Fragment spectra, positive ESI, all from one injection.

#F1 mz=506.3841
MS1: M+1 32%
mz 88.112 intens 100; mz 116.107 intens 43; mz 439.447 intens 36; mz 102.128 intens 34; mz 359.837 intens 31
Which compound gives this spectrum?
Composition C30H52NO5+; not identified further. RT 1664 s. CE 21.
Peak formulas, by exact mass: 88.112 C5H14N+; 102.128 C6H16N+; 116.107 C6H14NO+

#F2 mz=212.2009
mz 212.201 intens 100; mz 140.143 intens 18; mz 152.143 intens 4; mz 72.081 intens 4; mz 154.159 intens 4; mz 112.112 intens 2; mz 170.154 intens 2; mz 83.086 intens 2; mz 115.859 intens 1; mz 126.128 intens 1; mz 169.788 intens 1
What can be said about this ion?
Composition C13H26NO+; not identified further. RT 1664 s. CE 21.
Peak formulas, by exact mass: 72.081 C4H10N+; 83.086 C6H11+; 112.112 C7H14N+; 126.128 C8H16N+; 140.143 C9H18N+; 152.143 C10H18N+; 154.159 C10H20N+; 170.154 C10H20NO+; 212.201 precursor

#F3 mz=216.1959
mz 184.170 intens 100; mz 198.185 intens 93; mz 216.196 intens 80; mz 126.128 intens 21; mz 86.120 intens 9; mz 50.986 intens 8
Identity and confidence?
Likely formula C12H25NO2 ([M+H]+, ion C12H26NO2+). RT 1665 s. CE 21.
Peak formulas, by exact mass: 126.128 C8H16N+; 184.170 C11H22NO+; 198.185 C12H24NO+; 216.196 precursor

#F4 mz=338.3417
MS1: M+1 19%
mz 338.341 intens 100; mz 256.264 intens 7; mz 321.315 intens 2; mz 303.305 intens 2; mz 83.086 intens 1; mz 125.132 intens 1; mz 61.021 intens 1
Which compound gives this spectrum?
Composition C22H44NO+; not identified further. RT 1666 s. CE 21.
Peak formulas, by exact mass: 83.086 C6H11+; 125.132 C9H17+; 256.264 C16H34NO+; 303.305 C22H39+; 321.315 C22H41O+; 338.341 precursor

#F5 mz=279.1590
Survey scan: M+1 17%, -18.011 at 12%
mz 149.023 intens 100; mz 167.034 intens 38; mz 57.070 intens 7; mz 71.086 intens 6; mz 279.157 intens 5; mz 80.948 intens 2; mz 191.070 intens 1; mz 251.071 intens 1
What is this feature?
Composition C16H23O4+; not identified further. Likely class: Benzene and substituted derivatives. RT 1668 s. CE 21.
Peak formulas, by exact mass: 57.070 C4H9+; 71.086 C5H11+; 149.023 C8H5O3+; 167.034 C8H7O4+; 279.157 precursor

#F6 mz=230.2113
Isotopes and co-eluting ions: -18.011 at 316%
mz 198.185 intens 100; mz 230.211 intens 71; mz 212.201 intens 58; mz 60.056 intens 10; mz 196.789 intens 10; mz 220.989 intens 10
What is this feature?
Composition C13H28NO2+; not identified further. RT 1668 s. CE 21.
Peak formulas, by exact mass: 198.185 C12H24NO+; 212.201 C13H26NO+; 230.211 precursor

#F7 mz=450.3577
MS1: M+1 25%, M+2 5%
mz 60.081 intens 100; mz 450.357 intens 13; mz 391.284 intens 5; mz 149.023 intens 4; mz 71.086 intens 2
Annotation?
Composition C27H48NO4+; not identified further. RT 1669 s. CE 21.
Peak formulas, by exact mass: 60.081 C3H10N+; 149.023 C8H5O3+; 391.284 C24H39O4+; 450.357 precursor

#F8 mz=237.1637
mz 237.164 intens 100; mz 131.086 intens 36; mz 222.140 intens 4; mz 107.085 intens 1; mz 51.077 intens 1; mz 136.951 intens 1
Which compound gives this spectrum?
Composition C18H21+; not identified further. RT 1670 s. CE 21.
Peak formulas, by exact mass: 131.086 C10H11+; 222.140 C17H18+•; 237.164 precursor

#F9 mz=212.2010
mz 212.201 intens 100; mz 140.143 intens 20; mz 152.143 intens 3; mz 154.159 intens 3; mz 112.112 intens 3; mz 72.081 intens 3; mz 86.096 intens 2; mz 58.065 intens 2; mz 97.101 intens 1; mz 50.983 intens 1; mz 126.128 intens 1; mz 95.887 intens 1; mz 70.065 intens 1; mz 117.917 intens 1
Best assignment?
Composition C13H26NO+; not identified further. RT 1673 s. CE 21.
Peak formulas, by exact mass: 58.065 C3H8N+; 70.065 C4H8N+; 72.081 C4H10N+; 86.096 C5H12N+; 97.101 C7H13+; 112.112 C7H14N+; 126.128 C8H16N+; 140.143 C9H18N+; 152.143 C10H18N+; 154.159 C10H20N+; 212.201 precursor

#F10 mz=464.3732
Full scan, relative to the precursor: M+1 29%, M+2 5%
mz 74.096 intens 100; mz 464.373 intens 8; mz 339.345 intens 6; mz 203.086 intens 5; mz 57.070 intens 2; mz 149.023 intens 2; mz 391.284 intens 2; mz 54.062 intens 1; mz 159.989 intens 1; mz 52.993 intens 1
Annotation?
Best ion formula, uncertain: C28H50NO4+. RT 1673 s. CE 21.
Peak formulas, by exact mass: 74.096 C4H12N+; 464.373 precursor

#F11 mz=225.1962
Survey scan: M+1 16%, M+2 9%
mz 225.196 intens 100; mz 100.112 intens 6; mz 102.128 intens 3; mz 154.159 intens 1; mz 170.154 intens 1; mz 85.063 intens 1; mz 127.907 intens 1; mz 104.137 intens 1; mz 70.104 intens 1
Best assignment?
Composition C13H25N2O+; not identified further. RT 1674 s. CE 21.
Peak formulas, by exact mass: 100.112 C6H14N+; 102.128 C6H16N+; 154.159 C10H20N+; 170.154 C10H20NO+; 225.196 precursor

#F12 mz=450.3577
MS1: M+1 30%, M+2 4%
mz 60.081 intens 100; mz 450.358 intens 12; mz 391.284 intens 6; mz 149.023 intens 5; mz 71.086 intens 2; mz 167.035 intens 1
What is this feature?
Composition C27H48NO4+; not identified further. RT 1677 s. CE 21.
Peak formulas, by exact mass: 60.081 C3H10N+; 149.023 C8H5O3+; 391.284 C24H39O4+; 450.358 precursor

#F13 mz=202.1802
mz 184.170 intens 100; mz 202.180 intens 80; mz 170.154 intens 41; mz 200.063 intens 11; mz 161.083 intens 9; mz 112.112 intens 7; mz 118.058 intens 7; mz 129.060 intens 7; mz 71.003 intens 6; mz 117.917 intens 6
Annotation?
Likely formula C11H23NO2 ([M+H]+, ion C11H24NO2+). RT 1679 s. CE 21.
Peak formulas, by exact mass: 112.112 C7H14N+; 170.154 C10H20NO+; 184.170 C11H22NO+; 202.180 precursor
Possible structures for C11H23NO2 [M+H]+ (probability): 11-aminoundecanoicacid, NCCCCCCCCCCC(=O)O, p=0.11; other, p=0.89

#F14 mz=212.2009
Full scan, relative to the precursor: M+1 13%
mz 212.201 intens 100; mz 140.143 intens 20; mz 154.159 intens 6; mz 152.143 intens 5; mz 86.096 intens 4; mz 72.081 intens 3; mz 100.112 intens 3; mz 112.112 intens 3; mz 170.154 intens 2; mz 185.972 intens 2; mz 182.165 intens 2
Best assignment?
Composition C13H26NO+; not identified further. RT 1681 s. CE 21.
Peak formulas, by exact mass: 72.081 C4H10N+; 86.096 C5H12N+; 100.112 C6H14N+; 112.112 C7H14N+; 140.143 C9H18N+; 152.143 C10H18N+; 154.159 C10H20N+; 170.154 C10H20NO+; 212.201 precursor

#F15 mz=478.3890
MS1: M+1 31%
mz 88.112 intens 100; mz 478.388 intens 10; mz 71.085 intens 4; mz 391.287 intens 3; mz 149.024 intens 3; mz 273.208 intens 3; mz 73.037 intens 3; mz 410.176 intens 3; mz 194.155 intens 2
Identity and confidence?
Best ion formula, uncertain: C29H52NO4+. RT 1682 s. CE 21.
Peak formulas, by exact mass: 88.112 C5H14N+; 478.388 precursor

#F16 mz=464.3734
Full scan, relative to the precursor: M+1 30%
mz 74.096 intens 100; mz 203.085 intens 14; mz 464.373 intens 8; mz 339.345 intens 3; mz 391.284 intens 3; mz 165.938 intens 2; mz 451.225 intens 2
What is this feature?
Best ion formula, uncertain: C28H50NO4+. RT 1682 s. CE 21.
Peak formulas, by exact mass: 74.096 C4H12N+; 464.373 precursor

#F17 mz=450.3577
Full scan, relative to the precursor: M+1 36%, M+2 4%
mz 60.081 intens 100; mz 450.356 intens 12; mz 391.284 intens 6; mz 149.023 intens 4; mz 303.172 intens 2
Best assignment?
Composition C27H48NO4+; not identified further. RT 1686 s. CE 21.
Peak formulas, by exact mass: 60.081 C3H10N+; 149.023 C8H5O3+; 391.284 C24H39O4+; 450.356 precursor

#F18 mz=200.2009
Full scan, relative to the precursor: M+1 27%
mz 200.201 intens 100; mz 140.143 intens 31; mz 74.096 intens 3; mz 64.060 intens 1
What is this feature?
Composition C12H26NO+; not identified further. RT 1687 s. CE 21.
Peak formulas, by exact mass: 74.096 C4H12N+; 140.143 C9H18N+; 200.201 precursor

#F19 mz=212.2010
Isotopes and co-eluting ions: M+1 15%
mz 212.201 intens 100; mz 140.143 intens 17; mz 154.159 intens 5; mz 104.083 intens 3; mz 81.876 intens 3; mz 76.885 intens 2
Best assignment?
Composition C13H26NO+; not identified further. RT 1691 s. CE 21.
Peak formulas, by exact mass: 140.143 C9H18N+; 154.159 C10H20N+; 212.201 precursor

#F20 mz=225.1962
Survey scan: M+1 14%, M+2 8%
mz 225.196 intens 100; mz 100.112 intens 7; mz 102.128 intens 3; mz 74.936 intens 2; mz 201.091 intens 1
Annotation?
Composition C13H25N2O+; not identified further. RT 1692 s. CE 21.
Peak formulas, by exact mass: 100.112 C6H14N+; 102.128 C6H16N+; 225.196 precursor
Possible structures for C13H24N2O [M+H]+ (probability): Dicyclohexylurea, O=C(NC1CCCCC1)NC1CCCCC1, p=0.36; other, p=0.64

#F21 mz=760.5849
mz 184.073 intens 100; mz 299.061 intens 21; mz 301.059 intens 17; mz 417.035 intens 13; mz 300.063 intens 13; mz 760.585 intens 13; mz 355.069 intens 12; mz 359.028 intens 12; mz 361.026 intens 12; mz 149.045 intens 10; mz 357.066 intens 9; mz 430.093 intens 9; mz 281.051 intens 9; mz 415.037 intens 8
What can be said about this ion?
Likely formula C42H82NO8P ([M+H]+, ion C42H83NO8P+). Likely class: Glycerophospholipids. RT 1692 s. CE 21.
Peak formulas, by exact mass: 149.045 C5H9O5+; 184.073 C5H15NO4P+; 760.585 precursor

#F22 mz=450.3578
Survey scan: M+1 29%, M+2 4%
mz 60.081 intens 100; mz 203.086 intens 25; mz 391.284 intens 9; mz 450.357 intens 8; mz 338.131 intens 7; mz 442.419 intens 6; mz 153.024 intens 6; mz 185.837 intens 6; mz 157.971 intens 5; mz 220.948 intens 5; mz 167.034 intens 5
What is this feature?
Composition C27H48NO4+; not identified further. RT 1695 s. CE 21.
Peak formulas, by exact mass: 60.081 C3H10N+; 167.034 C8H7O4+; 391.284 C24H39O4+; 450.357 precursor

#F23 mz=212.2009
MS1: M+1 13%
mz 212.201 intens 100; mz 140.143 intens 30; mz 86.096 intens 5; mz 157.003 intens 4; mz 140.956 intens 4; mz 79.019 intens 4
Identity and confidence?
Composition C13H26NO+; not identified further. RT 1700 s. CE 21.
Peak formulas, by exact mass: 86.096 C5H12N+; 140.143 C9H18N+; 212.201 precursor

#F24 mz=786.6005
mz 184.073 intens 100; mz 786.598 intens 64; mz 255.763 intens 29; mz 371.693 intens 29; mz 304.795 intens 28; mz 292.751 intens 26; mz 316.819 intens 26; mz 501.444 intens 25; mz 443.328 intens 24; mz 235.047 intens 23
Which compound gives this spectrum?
Lipid: PC 36:2 (C44H84NO8P, [M+H]+). RT 1703 s. CE 21.
Peak formulas, by exact mass: 184.073 C5H15NO4P+; 235.047 C11H9NO5+•; 443.328 C25H48O4P+; 501.444 C30H62O3P+; 786.598 precursor

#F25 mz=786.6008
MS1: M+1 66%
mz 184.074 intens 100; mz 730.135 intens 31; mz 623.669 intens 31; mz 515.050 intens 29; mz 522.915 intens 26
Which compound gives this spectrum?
PC 36:2, C44H84NO8P, [M+H]+; phosphatidylcholine by its class-specific fragments. RT 1713 s. CE 21.
Peak formulas, by exact mass: 184.074 C5H15NO4P+

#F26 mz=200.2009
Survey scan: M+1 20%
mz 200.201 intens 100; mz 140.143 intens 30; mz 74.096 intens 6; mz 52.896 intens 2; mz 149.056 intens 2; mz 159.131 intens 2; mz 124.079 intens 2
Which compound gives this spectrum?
Composition C12H26NO+; not identified further. RT 1722 s. CE 21.
Peak formulas, by exact mass: 74.096 C4H12N+; 140.143 C9H18N+; 200.201 precursor

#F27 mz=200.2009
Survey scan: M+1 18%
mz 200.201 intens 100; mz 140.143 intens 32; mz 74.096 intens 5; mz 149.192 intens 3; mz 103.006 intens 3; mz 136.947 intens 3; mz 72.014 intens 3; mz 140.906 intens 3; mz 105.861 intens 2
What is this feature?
Composition C12H26NO+; not identified further. RT 1731 s. CE 21.
Peak formulas, by exact mass: 74.096 C4H12N+; 140.143 C9H18N+; 200.201 precursor

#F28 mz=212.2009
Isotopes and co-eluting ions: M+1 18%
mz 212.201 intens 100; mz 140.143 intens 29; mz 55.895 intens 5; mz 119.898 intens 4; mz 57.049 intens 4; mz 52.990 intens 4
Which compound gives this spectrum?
Composition C13H26NO+; not identified further. RT 1733 s. CE 21.
Peak formulas, by exact mass: 140.143 C9H18N+; 212.201 precursor

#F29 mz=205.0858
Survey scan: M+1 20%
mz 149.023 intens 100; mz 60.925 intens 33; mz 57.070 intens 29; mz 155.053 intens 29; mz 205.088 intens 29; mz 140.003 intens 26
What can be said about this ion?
Composition C12H13O3+; not identified further. RT 1737 s. CE 21.
Peak formulas, by exact mass: 57.070 C4H9+; 149.023 C8H5O3+; 205.088 precursor
Possible structures for C12H14O4 [M+H-H2O]+ (probability): Diethyl phthalate, CCOC(=O)c1ccccc1C(=O)OCC, p=0.30; Monobutyl phthalate, CCCCOC(=O)c1ccccc1C(=O)O, p=0.07; other, p=0.63

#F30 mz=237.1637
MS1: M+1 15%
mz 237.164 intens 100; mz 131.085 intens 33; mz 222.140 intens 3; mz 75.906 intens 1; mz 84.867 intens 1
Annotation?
Composition C18H21+; not identified further. RT 1737 s. CE 21.
Peak formulas, by exact mass: 131.085 C10H11+; 237.164 precursor

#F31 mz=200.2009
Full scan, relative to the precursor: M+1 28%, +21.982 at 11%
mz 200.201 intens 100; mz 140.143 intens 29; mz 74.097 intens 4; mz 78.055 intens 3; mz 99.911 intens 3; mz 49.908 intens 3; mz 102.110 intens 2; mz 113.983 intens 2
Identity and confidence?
Composition C12H26NO+; not identified further. RT 1740 s. CE 21.
Peak formulas, by exact mass: 74.097 C4H12N+; 140.143 C9H18N+; 200.201 precursor

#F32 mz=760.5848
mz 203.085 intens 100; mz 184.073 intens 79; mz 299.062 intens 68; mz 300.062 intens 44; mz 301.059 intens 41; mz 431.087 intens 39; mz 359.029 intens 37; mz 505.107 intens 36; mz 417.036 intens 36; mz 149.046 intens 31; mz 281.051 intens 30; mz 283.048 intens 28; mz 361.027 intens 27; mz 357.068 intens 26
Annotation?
Level 3: PC 34:1 | C42H82NO8P | [M+H]+. RT 1757 s. CE 21.
Peak formulas, by exact mass: 184.073 C5H15NO4P+; 203.085 C16H11+

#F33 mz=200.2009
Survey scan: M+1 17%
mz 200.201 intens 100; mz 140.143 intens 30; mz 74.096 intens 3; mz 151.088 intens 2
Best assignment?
Composition C12H26NO+; not identified further. RT 1758 s. CE 21.
Peak formulas, by exact mass: 74.096 C4H12N+; 140.143 C9H18N+; 200.201 precursor

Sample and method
Sample origin: Homo sapiens; human cytomegalovirus
Acquired on: Thermo Orbitrap Exploris 240
Study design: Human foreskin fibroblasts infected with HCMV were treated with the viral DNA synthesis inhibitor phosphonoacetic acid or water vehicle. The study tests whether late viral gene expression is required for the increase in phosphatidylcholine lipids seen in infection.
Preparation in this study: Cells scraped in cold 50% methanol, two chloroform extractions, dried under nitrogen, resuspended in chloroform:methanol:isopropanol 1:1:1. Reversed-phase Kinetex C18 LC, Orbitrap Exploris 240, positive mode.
Material: cultured primary fibroblast cells
Time: 72 hours post infection
Treatment: HCMV infection with vehicle (water)
Method: positive mode, reversed phase C18
Strain: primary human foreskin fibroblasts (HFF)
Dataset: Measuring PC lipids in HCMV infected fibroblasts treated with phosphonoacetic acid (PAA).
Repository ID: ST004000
